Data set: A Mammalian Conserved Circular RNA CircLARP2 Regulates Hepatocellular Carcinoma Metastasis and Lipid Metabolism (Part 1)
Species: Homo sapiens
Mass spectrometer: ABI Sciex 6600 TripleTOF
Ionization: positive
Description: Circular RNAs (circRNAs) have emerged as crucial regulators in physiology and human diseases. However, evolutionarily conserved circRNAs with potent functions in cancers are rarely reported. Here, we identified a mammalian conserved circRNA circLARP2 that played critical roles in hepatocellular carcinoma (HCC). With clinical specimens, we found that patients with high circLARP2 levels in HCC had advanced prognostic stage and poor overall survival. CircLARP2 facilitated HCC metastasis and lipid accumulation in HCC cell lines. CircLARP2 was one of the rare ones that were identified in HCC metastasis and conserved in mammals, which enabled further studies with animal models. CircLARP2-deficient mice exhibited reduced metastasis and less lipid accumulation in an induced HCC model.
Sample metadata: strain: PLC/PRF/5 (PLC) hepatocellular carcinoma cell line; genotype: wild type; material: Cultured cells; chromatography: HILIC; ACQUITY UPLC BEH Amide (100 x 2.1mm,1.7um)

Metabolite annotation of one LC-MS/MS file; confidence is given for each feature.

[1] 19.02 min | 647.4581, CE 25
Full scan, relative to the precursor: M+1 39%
647.4587(100) precursor
591.3958(2) C38H56O3P+ (C4H8 lost)
441.2908(9)
385.2305(1)
347.1758(4)
291.1140(1) C16H20O3P+
189.1633(1) C14H21+
159.1168(1) C12H15+
147.1164(2) C11H15+
135.1170(1) C10H15+
109.1013(1) C8H13+
95.0857(1) C7H11+
85.1015(2) C6H13+
81.0702(2) C6H9+
Call: Likely formula C42H63O3P ([M+H]+, ion C42H64O3P+). Class: Benzene and substituted derivatives. Estimated probability 0.91.

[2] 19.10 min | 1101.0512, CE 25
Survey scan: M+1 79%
827.7817(16)
801.7681(70) C53H101O4+
717.6744(44) C47H89O4+
715.6590(58) C47H87O4+
689.6430(100) C45H85O4+
687.6270(40) C45H83O4+
377.3777(11) C26H49O+
265.2522(8) C18H33O+
111.1170(9) C8H15+
109.1013(11) C8H13+
97.1014(14) C7H13+
95.0858(16) C7H11+
83.0860(12) C6H11+
81.0703(12) C6H9+
Call: Best ion formula, uncertain: C71H138NO6+.

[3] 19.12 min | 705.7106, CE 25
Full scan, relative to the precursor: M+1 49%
705.7134(100) precursor
184.0731(16)
169.1947(3) C12H25+
141.1635(5) C10H21+
127.1478(5) C9H19+
113.1328(8) C8H17+
111.1170(4) C8H15+
109.1012(5) C8H13+
99.1170(13) C7H15+
97.1014(7) C7H13+
95.0861(7) C7H11+
85.1016(81) C6H13+
83.0858(7) C6H11+
81.0702(5) C6H9+
Call: Precursor ion composition C47H93O3+; no structure assigned.
